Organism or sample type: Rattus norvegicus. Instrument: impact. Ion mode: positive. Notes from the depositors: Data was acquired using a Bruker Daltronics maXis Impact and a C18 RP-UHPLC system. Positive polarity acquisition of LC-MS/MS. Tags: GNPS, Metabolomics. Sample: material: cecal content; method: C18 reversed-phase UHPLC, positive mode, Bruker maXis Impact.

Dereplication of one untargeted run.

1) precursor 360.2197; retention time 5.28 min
strong (>30%): 81.0700 [C6H9+] 95.0850 [C7H11+] 107.0849 [C8H11+] 109.1012 [C8H13+] 121.1006 [C9H13+] 131.0845 [C10H11+] 133.1001 [C10H13+] 135.0794 [C9H11O+] 145.1003 [C11H13+] 149.0955 [C10H13O+] 163.1109 [C11H15O+ (C7H19NO3S lost)] 187.1474 [C14H19+ (C4H15NO4S lost)] 201.1629 [C15H21+ (C3H13NO4S lost)] 211.1472 [C16H19+ (C2H15NO4S lost)] 223.1681 [C14H23O2+ (C4H11NO2S lost)] 229.1590 [C16H21O+ (C2H13NO3S lost)] 237.1839 [C15H25O2+ (C3H9NO2S lost)] 247.1691 [C16H23O2+ (C2H11NO2S lost)]
ID: Tentative composition C18H34NO4S+.

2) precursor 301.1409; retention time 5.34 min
strong (>30%): 107.0483 [C7H7O+ (C11H14O3 lost)] 133.0644 [C9H9O+ (C9H12O3 lost)] 145.0637 [C10H9O+ (C8H12O3 lost)]
medium (5-30%): 81.0704 [C6H9+] 95.0856 [C7H11+] 105.0696 [C8H9+ (C10H12O4 lost)] 108.0527 121.0650 [C8H9O+ (C10H12O3 lost)] 131.0511 133.0998 [C10H13+ (C8H8O4 lost)] 135.1153 [C10H15+ (C8H6O4 lost)] 145.0989 157.1013 [C12H13+ (C6H8O4 lost)] 180.1026 199.1478 [C15H19+ (C3H2O4 lost)] 248.0797 263.1062 301.1414 [C18H21O4+ precursor]
ID: Ion formula C18H21O4+; adduct and structure open.

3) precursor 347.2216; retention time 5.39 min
strong (>30%): 107.0844 [C8H11+] 121.1006 [C9H13+] 133.1005 [C10H13+] 145.1009 [C11H13+] 147.1156 [C11H15+] 269.1895 [C19H25O+ (C2H6O3 lost)] 347.2214 [C21H31O4+ precursor]
medium (5-30%): 81.0706 [C6H9+] 93.0697 [C7H9+] 105.0691 [C8H9+] 119.0857 [C9H11+] 157.1003 [C12H13+ (C9H18O4 lost)] 159.1156 [C12H15+ (C9H16O4 lost)] 171.1164 [C13H15+ (C8H16O4 lost)] 173.1319 [C13H17+ (C8H14O4 lost)] 287.2014 311.2005 [C21H27O2+ (2 H2O lost)] 329.2098 [C21H29O3+ (H2O lost)]
ID: Ion formula C21H31O4+; adduct and structure open.
Ranked candidates: 21-hydroxy-5beta-pregnane-3,11,20-trione, CC12CC(=O)C3C(CCC4CC(=O)CCC43C)C1CCC2C(=O)CO as [M+H]+ 20% | Tetrahydrocortisone, CC12CCC(O)CC1CCC1C2C(=O)CC2(C)C1CCC2(O)C(=O)CO as [M+H-H2O]+ 14% | CC(=O)OC1CCC2(C)C(CCC3C4CCC(=O)C4(C)CC(=O)C32)C1 as [M+H]+ 11% | CC(=O)C1CCC2C3CCC45OC4OC(=O)CCC5(C)C3CCC12C as [M+H]+ 7% | CC(=O)C1CCC2C3=CC(=O)C4CC(O)C(O)CC4(C)C3CCC12C as [M+H]+ 6% | other 42%

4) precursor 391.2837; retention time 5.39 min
strong (>30%): 147.1161 [C11H15+] 159.1164 [C12H15+] 161.1322 [C12H17+] 355.2625 [C24H35O2+ (2 H2O lost)] 356.2666
medium (5-30%): 105.0698 [C8H9+] 107.0851 [C8H11+] 133.1002 [C10H13+] 135.1164 [C10H15+] 145.1009 [C11H13+] 185.1328 [C14H17+] 199.1481 [C15H19+ (C9H20O4 lost)] 213.1619 [C16H21+ (C8H18O4 lost)] 245.1528 [C16H21O2+ (C8H18O2 lost)] 309.2571 [C23H33+ (CH6O4 lost)] 337.2524 [C24H33O+ (3 H2O lost)] 353.2474 389.2291
ID: C24H39O4+; most likely C24H38O4 as [M+H]+. No structure assigned. Likely class: Steroids and steroid derivatives.
Ranked candidates: CC(CCC(=O)O)C1CCC2C3CC(=O)C4CC(O)CCC4(C)C3CCC12C as [M+H]+ 16% | 3beta,7beta-Dihydroxychol-5-en-24-oic Acid, CC(CCC(=O)O)C1CCC2C3C(O)C=C4CC(O)CCC4(C)C3CCC12C as [M+H]+ 6% | Muricholic acid, CC(CCC(=O)O)C1CCC2C3C(O)C(O)C4CC(O)CCC4(C)C3CCC12C as [M+H-H2O]+ 4% | 12alpha-hydroxy-3-oxo-5beta-cholan-24-oate, CC(CCC(=O)O)C1CCC2C3CCC4CC(=O)CCC4(C)C3CC(O)C12C as [M+H]+ 4% | other 70%

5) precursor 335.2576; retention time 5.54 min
strong (>30%): 93.0698 [C7H9+] 95.0851 [C7H11+] 105.0697 [C8H9+] 107.0847 [C8H11+] 109.1005 [C8H13+] 119.0853 [C9H11+] 121.1005 [C9H13+] 123.1162 [C9H15+] 131.0841 [C10H11+] 133.1010 [C10H13+] 135.1158 [C10H15+] 145.1008 [C11H13+ (C10H22O3 lost)] 147.1158 [C11H15+ (C10H20O3 lost)] 149.1318 [C11H17+ (C10H18O3 lost)] 159.1160 [C12H15+ (C9H20O3 lost)] 161.1318 [C12H17+ (C9H18O3 lost)] 175.1471 [C13H19+ (C8H16O3 lost)] 333.2417
ID: Ion formula C21H35O3+; adduct and structure open.

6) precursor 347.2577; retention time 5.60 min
strong (>30%): 121.1006 [C9H13+] 147.1160 [C11H15+] 161.1320 [C12H17+ (C10H18O3 lost)] 173.1322 [C13H17+ (C9H18O3 lost)] 255.2103 [C19H27+ (C3H8O3 lost)] 329.2481 [C22H33O2+ (H2O lost)]
medium (5-30%): 95.0853 [C7H11+] 105.0697 [C8H9+] 107.0847 [C8H11+] 119.0851 [C9H11+] 133.1000 [C10H13+] 135.1165 [C10H15+] 145.1006 [C11H13+] 149.1323 [C11H17+ (C11H18O3 lost)] 159.1168 [C12H15+ (C10H20O3 lost)] 175.1475 [C13H19+ (C9H16O3 lost)] 193.1215 [C12H17O2+ (C10H18O lost)] 256.2133
ID: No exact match. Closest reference: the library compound, CC(C(O)CC(=O)O)C1CCC2C3C(O)CC4CC(O)CCC4(C)C3CCC12C ([M+H-2H2O]+ 373.2737), shifted by -26.0157 (-C2H2). Ion formula C22H35O3+. Treat the relationship as a lead only.

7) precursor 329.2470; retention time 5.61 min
strong (>30%): 119.0844 [C9H11+] 121.1018 133.1008 [C10H13+ (C12H20O2 lost)] 135.1158 [C10H15+ (C12H18O2 lost)] 145.1010 [C11H13+ (C11H20O2 lost)] 147.1160 [C11H15+ (C11H18O2 lost)] 159.1160 [C12H15+ (C10H18O2 lost)] 161.1317 [C12H17+ (C10H16O2 lost)] 173.1324 [C13H17+ (C9H16O2 lost)] 175.1476 [C13H19+ (C9H14O2 lost)] 255.2105 [C19H27+ (C3H6O2 lost)]
medium (5-30%): 105.0689 [C8H9+] 107.0850 [C8H11+] 109.1007 [C8H13+] 131.0846 [C10H11+ (C12H22O2 lost)] 149.1331 193.1226 [C12H17O2+ (C10H16 lost)] 219.1372 [C14H19O2+ (C8H14 lost)]
ID: Ion formula C22H33O2+; adduct and structure open. Likely class: Steroids and steroid derivatives.

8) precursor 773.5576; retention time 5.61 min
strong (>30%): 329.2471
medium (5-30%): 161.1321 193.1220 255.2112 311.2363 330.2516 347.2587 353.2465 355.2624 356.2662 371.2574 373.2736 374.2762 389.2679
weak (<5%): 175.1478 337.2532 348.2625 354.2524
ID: Unassigned.

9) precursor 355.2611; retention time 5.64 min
strong (>30%): 81.0701 [C6H9+] 93.0694 [C7H9+] 95.0849 [C7H11+] 105.0695 [C8H9+] 107.0850 [C8H11+] 109.1005 [C8H13+] 119.0848 [C9H11+] 121.1003 [C9H13+] 133.1002 [C10H13+] 135.1161 [C10H15+] 145.1004 [C11H13+] 147.1163 [C11H15+] 149.1319 [C11H17+] 159.1153 [C12H15+ (C12H20O2 lost)] 161.1323 [C12H17+ (C12H18O2 lost)] 175.1472 [C13H19+ (C11H16O2 lost)] 185.1313 [C14H17+ (C10H18O2 lost)] 355.2601 [C24H35O2+ precursor]
ID: Ion formula C24H35O2+; adduct and structure open. Likely class: Steroids and steroid derivatives. May be an in-source fragment. Possibly an in-source product of 8.

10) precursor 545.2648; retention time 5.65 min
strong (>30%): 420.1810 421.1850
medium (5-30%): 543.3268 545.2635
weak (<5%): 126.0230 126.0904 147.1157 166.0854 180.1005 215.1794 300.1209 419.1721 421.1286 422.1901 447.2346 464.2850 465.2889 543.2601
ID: Unknown.

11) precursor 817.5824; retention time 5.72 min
strong (>30%): 355.2629 [C24H35O2+] 373.2740 [C24H37O3+]
medium (5-30%): 159.1168 [C12H15+] 337.2525 [C24H33O+] 353.2479 [C24H33O2+] 356.2662 371.2578 [C24H35O3+] 374.2771 389.2697 391.2841 [C24H39O4+] 407.2793 [C24H39O5+]
weak (<5%): 319.2423 335.2358 [C24H31O+] 343.2626 354.2502 357.2677 372.2596 392.2854
ID: Ion formula C48H81O10+; adduct and structure open. Likely class: Steroids and steroid derivatives.
Ranked candidates for C24H40O5 [2M+H]+: cholic acid, CC(CCC(=O)O)C1CCC2C3C(O)CC4CC(O)CCC4(C)C3CC(O)C12C 30% | other 70%

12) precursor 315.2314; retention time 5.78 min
strong (>30%): 133.1004 [C10H13+ (C11H18O2 lost)] 145.0993 147.1162 [C11H15+ (C10H16O2 lost)] 159.1162 [C12H15+ (C9H16O2 lost)] 173.1304 199.1473 [C15H19+ (C6H12O2 lost)] 255.2096 [C19H27+ (C2H4O2 lost)] 273.2193 [C19H29O+ (C2H2O lost)] 297.2213 [C21H29O+ (H2O lost)] 315.2316 [C21H31O2+ precursor]
medium (5-30%): 95.0850 [C7H11+] 107.0856 [C8H11+] 119.0848 [C9H11+ (C12H20O2 lost)] 121.1007 [C9H13+ (C12H18O2 lost)] 135.1169 [C10H15+ (C11H16O2 lost)] 171.1154 [C13H15+ (C8H16O2 lost)] 185.1328 [C14H17+ (C7H14O2 lost)] 187.1475 [C14H19+ (C7H12O2 lost)]
ID: Ion formula C21H31O2+; adduct and structure open. Likely class: Steroids and steroid derivatives.

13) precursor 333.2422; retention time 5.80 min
strong (>30%): 93.0698 [C7H9+] 95.0846 [C7H11+] 105.0698 [C8H9+] 107.0850 [C8H11+] 109.1007 [C8H13+] 119.0851 [C9H11+] 121.1004 [C9H13+] 133.1005 [C10H13+] 135.1159 [C10H15+ (C11H18O3 lost)] 145.1006 [C11H13+ (C10H20O3 lost)] 147.1158 [C11H15+ (C10H18O3 lost)] 149.1320 [C11H17+ (C10H16O3 lost)] 159.1167 [C12H15+ (C9H18O3 lost)] 161.1314 [C12H17+ (C9H16O3 lost)] 255.2103 [C19H27+ (C2H6O3 lost)] 273.2203 [C19H29O+ (C2H4O2 lost)] 297.2213 [C21H29O+ (2 H2O lost)] 315.2331
ID: Ion formula C21H33O3+; adduct and structure open.

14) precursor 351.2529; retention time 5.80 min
strong (>30%): 95.0854 [C7H11+] 107.0852 [C8H11+] 109.1011 [C8H13+] 119.0848 [C9H11+] 121.1006 [C9H13+] 133.1008 [C10H13+] 135.1165 [C10H15+] 145.1001 [C11H13+] 147.1163 [C11H15+] 149.1317 [C11H17+] 159.1168 [C12H15+ (C9H20O4 lost)] 161.1319 [C12H17+ (C9H18O4 lost)] 173.1315 [C13H17+ (C8H18O4 lost)] 199.1470 255.2108 [C19H27+ (C2H8O4 lost)] 273.2211 [C19H29O+ (C2H6O3 lost)] 297.2210 [C21H29O+ (3 H2O lost)] 315.2320 [C21H31O2+ (2 H2O lost)]
ID: C21H35O4+; most likely C21H34O4 as [M+H]+. No structure assigned.

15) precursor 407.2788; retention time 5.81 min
strong (>30%): 147.1161 [C11H15+] 159.1162 [C12H15+] 161.1329 353.2468 [C24H33O2+ (3 H2O lost)] 355.2636
medium (5-30%): 121.1002 [C9H13+] 133.1012 [C10H13+] 135.1166 [C10H15+] 145.1005 [C11H13+] 157.1010 [C12H13+] 173.1316 [C13H17+] 177.1269 [C12H17O+] 185.1334 199.1477 [C15H19+] 227.1781 [C17H23+ (C7H16O5 lost)] 335.2374 [C24H31O+ (H8O4 lost)] 337.2520 356.2642
ID: Level 3: related to the [M+H-H2O]+ ion of Muricholic acid, CC(CCC(=O)O)C1CCC2C3C(O)C(O)C4CC(O)CCC4(C)C3CCC12C, with +O (+15.9949 Da). Ion formula C24H39O5+. Reads as an extra oxygen (hydroxylated or oxidized form). The scaffold is a hypothesis.

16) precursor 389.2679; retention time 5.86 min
strong (>30%): 175.1114 [C12H15O+] 353.2480 [C24H33O2+ (2 H2O lost)] 371.2580 [C24H35O3+ (H2O lost)] 389.2689 [C24H37O4+ precursor]
medium (5-30%): 119.0843 [C9H11+] 133.1011 [C10H13+] 135.1155 [C10H15+] 147.1173 149.1324 [C11H17+] 157.0997 [C12H13+] 159.1158 [C12H15+] 177.1276 [C12H17O+] 195.1373 [C12H19O2+ (C12H18O2 lost)] 199.1464 [C15H19+ (C9H18O4 lost)] 277.1779 [C17H25O3+ (C7H12O lost)] 335.2362 [C24H31O+ (3 H2O lost)] 354.2481 355.2636
ID: C24H37O4+; most likely C24H36O4 as [M+H]+. No structure assigned. Likely class: Steroids and steroid derivatives.
Ranked candidates for C24H36O4 [M+H]+: 3,6-Diketocholanic acid, CC(CCC(=O)O)C1CCC2C3CC(=O)C4CC(=O)CCC4(C)C3CCC12C 9% | 3beta-Hydroxy-7-oxochol-5-en-24-oic Acid, CC(CCC(=O)O)C1CCC2C3C(=O)C=C4CC(O)CCC4(C)C3CCC12C 5% | 3beta-Hydroxy-11-oxo-5beta-chol-8-en-24-oic Acid, CC(CCC(=O)O)C1CCC2C3=C(C(=O)CC21C)C1(C)CCC(O)CC1CC3 4% | other 82%

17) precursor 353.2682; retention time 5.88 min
strong (>30%): 93.0696 [C7H9+] 95.0852 [C7H11+] 107.0851 [C8H11+] 109.1007 [C8H13+] 119.0849 [C9H11+] 121.1004 [C9H13+] 133.1004 [C10H13+] 135.1162 [C10H15+] 147.1163 [C11H15+] 149.1318 [C11H17+] 161.1320 [C12H17+ (C9H20O4 lost)] 163.1476 [C12H19+ (C9H18O4 lost)] 175.1477 [C13H19+ (C8H18O4 lost)] 189.1635 [C14H21+ (C7H16O4 lost)] 257.2255 [C19H29+ (C2H8O4 lost)] 317.2471 [C21H33O2+ (2 H2O lost)]
medium (5-30%): 123.1158 [C9H15+] 231.2098 [C17H27+ (C4H10O4 lost)]
ID: C21H37O4+; most likely C21H36O4 as [M+H]+. No structure assigned.

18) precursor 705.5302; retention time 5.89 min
strong (>30%): 317.2476 [C21H33O2+] 335.2580 [C21H35O3+]
medium (5-30%): 135.1161 [C10H15+] 149.1320 [C11H17+] 163.1476 [C12H19+] 167.1054 [C10H15O2+] 177.1632 [C13H21+] 189.1624 [C14H21+] 231.2104 [C17H27+] 257.2256 [C19H29+] 273.2209 [C19H29O+] 291.2310 [C19H31O2+] 299.2365 [C21H31O+] 315.2306 [C21H31O2+] 318.2512 333.2437 336.2614 353.2690 [C21H37O4+]
ID: Ion formula C42H73O8+; adduct and structure open.

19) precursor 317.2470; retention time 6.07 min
strong (>30%): 149.1318 [C11H17+ (C10H16O2 lost)] 161.1318 [C12H17+ (C9H16O2 lost)] 317.2474 [C21H33O2+ precursor]
medium (5-30%): 93.0696 [C7H9+] 95.0852 [C7H11+] 105.0694 [C8H9+] 107.0850 [C8H11+] 119.0851 [C9H11+ (C12H22O2 lost)] 121.1007 [C9H13+ (C12H20O2 lost)] 133.1003 [C10H13+ (C11H20O2 lost)] 135.1160 [C10H15+ (C11H18O2 lost)] 145.1005 [C11H13+ (C10H20O2 lost)] 147.1164 [C11H15+ (C10H18O2 lost)] 159.1168 [C12H15+ (C9H18O2 lost)] 173.1319 [C13H17+ (C8H16O2 lost)] 175.1476 [C13H19+ (C8H14O2 lost)] 281.2260 [C21H29+ (2 H2O lost)] 299.2367 [C21H31O+ (H2O lost)]
ID: C21H33O2+; most likely C21H32O2 as [M+H]+. No structure assigned. Likely class: Steroids and steroid derivatives.
Ranked candidates for C21H32O2 [M+H]+: CC(=O)C1=CCC2C3CCC4CC(O)CCC4(C)C3CCC12C 30% | CC(=O)C1CC(=O)C2C3CCC4CCCCC4(C)C3CCC12C 4% | other 66%

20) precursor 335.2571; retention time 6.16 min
strong (>30%): 93.0695 [C7H9+] 95.0854 [C7H11+] 105.0695 [C8H9+] 107.0845 [C8H11+] 109.1007 [C8H13+] 119.0846 [C9H11+] 121.1009 [C9H13+] 133.1011 [C10H13+] 135.1162 [C10H15+] 147.1160 [C11H15+ (C10H20O3 lost)] 149.1319 [C11H17+ (C10H18O3 lost)] 159.1163 [C12H15+ (C9H20O3 lost)] 161.1320 [C12H17+ (C9H18O3 lost)] 173.1315 [C13H17+ (C8H18O3 lost)] 255.2100 [C19H27+ (C2H8O3 lost)] 281.2247 [C21H29+ (3 H2O lost)] 299.2356 [C21H31O+ (2 H2O lost)]
medium (5-30%): 145.1003 [C11H13+ (C10H22O3 lost)]
ID: Ion formula C21H35O3+; adduct and structure open. Likely class: Steroids and steroid derivatives.

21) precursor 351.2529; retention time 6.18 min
strong (>30%): 95.0849 [C7H11+] 107.0852 [C8H11+] 119.0858 [C9H11+] 121.0997 [C9H13+] 133.1008 [C10H13+] 135.1161 [C10H15+] 145.0999 [C11H13+] 147.1164 [C11H15+] 149.1321 [C11H17+] 159.1169 [C12H15+ (C9H20O4 lost)] 161.1319 [C12H17+ (C9H18O4 lost)] 173.1315 [C13H17+ (C8H18O4 lost)] 255.2113 [C19H27+ (C2H8O4 lost)] 273.2214 [C19H29O+ (C2H6O3 lost)] 297.2207 [C21H29O+ (3 H2O lost)] 315.2316 [C21H31O2+ (2 H2O lost)] 331.2267 349.2353
ID: Ion formula C21H35O4+; adduct and structure open.
Ranked candidates for C21H34O4 [M+H]+: Pregnanetriolone, CC(O)C1(O)CCC2C3CCC4CC(O)CCC4(C)C3C(=O)CC21C 6% | Tetrahydrocorticosterone, CC12CC(O)C3C(CCC4CC(O)CCC43C)C1CCC2C(=O)CO 6% | Tetrahydrodeoxycortisol, CC12CCC(O)CC1CCC1C2CCC2(C)C1CCC2(O)C(=O)CO 5% | CC12CCC(O)CC1CCC1C2CCC2(C)C1CCC2(O)CC(=O)O 5% | other 78%

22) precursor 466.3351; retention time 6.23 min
strong (>30%): 75.0266 [C3H7S+] 133.1011 [C10H13+] 147.1161 [C11H15+] 159.1167 [C12H15+] 161.1319 [C12H17+] 175.1485 [C13H19+] 213.1624 [C16H21+] 215.1781 [C16H23+] 321.2577 339.2675 [C24H35O+ (C3H13NO2S lost)] 418.3317 430.3136 [C27H44NOS+ (2 H2O lost)] 431.3190
medium (5-30%): 135.1164 [C10H15+] 149.1317 [C11H17+] 177.1272 [C12H17O+] 199.1483 [C15H19+] 201.1618 [C15H21+]
ID: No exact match. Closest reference: Met-DCA, CSCCC(NC(=O)CCC(C)C1CCC2C3CCC4CC(O)CCC4(C)C3CC(O)C12C)C(=O)O ([M+H]+ 524.3404), shifted by -58.0055 (-C2H2O2). Ion C27H48NO3S+, neutral C27H47NO3S. The link is tentative.

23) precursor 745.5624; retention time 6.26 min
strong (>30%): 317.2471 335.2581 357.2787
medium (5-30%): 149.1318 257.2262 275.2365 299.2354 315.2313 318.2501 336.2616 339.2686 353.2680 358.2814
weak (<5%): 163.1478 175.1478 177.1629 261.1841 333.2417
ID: Not annotated.

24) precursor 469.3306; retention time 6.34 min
strong (>30%): 107.0851 [C8H11+] 121.1009 [C9H13+] 133.1007 [C10H13+] 135.1167 [C10H15+] 147.1161 [C11H15+] 149.1314 [C11H17+] 159.1173 161.1319 [C12H17+] 173.1322 [C13H17+] 175.1472 [C13H19+] 187.1472 [C14H19+] 191.1794 [C14H23+] 203.1790 [C15H23+] 205.1927 219.1377 [C14H19O2+] 233.1528 [C15H21O2+] 339.2649 [C24H35O+ (C6H10O3 lost)] 469.3289 [C30H45O4+ precursor]
ID: Ion formula C30H45O4+; adduct and structure open.

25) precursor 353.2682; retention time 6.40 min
strong (>30%): 93.0701 [C7H9+] 95.0849 [C7H11+] 107.0853 [C8H11+] 109.1010 [C8H13+] 121.1001 [C9H13+] 133.1003 [C10H13+] 135.1165 [C10H15+] 145.1002 [C11H13+] 147.1166 [C11H15+] 149.1318 [C11H17+] 161.1324 [C12H17+ (C9H20O4 lost)]
medium (5-30%): 119.0849 [C9H11+] 159.1168 [C12H15+ (C9H22O4 lost)] 175.1474 [C13H19+ (C8H18O4 lost)] 201.1630 215.1794 309.2548 317.2467 [C21H33O2+ (2 H2O lost)]
ID: C21H37O4+; most likely C21H36O4 as [M+H]+. No structure assigned.

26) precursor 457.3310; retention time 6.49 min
strong (>30%): 119.0849 [C9H11+] 135.1162 [C10H15+] 145.1005 [C11H13+] 147.1160 [C11H15+] 159.1163 [C12H15+] 161.1317 [C12H17+] 187.1471 [C14H19+] 189.1633 [C14H21+] 191.1786 [C14H23+] 201.1634 [C15H21+] 203.1781 [C15H23+] 219.1744 [C15H23O+] 413.2646 [C26H37O4+ (C3H8 lost)]
medium (5-30%): 121.0999 [C9H13+] 133.1014 [C10H13+] 149.1321 [C11H17+] 175.1474 [C13H19+] 414.2681
ID: Ion formula C29H45O4+; adduct and structure open.

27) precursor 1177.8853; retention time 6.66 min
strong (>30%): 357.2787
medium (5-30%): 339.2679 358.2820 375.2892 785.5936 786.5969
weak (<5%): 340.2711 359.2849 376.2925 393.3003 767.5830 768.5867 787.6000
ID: No confident match or formula.

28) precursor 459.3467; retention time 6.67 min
strong (>30%): 173.1325 [C13H17+] 175.1471 [C13H19+] 177.1635 [C13H21+] 187.1475 [C14H19+] 189.1625 [C14H21+] 201.1635 [C15H21+] 233.1523 [C15H21O2+] 247.1687 [C16H23O2+]
medium (5-30%): 119.0849 [C9H11+] 121.1002 [C9H13+] 145.1003 [C11H13+] 147.1160 [C11H15+] 149.1321 [C11H17+] 159.1165 [C12H15+] 161.1315 [C12H17+] 203.1791 [C15H23+] 234.1565 395.3310 [C28H43O+ (CH2O2 + H2O lost)]
ID: C29H47O4+; most likely C29H46O4 as [M+H]+. No structure assigned. Likely class: Prenol lipids.

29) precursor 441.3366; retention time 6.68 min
strong (>30%): 119.0840 [C9H11+] 133.1012 [C10H13+] 147.1160 [C11H15+] 159.1161 [C12H15+] 161.1321 [C12H17+] 173.1314 [C13H17+] 175.1464 [C13H19+] 177.1624 [C13H21+] 187.1472 [C14H19+] 189.1634 [C14H21+] 201.1639 [C15H21+] 233.1524 [C15H21O2+]
medium (5-30%): 95.0849 [C7H11+] 107.0841 [C8H11+] 109.1009 [C8H13+] 121.1017 [C9H13+] 145.1016 247.1714
ID: Ion formula C29H45O3+; adduct and structure open. Likely class: Prenol lipids.
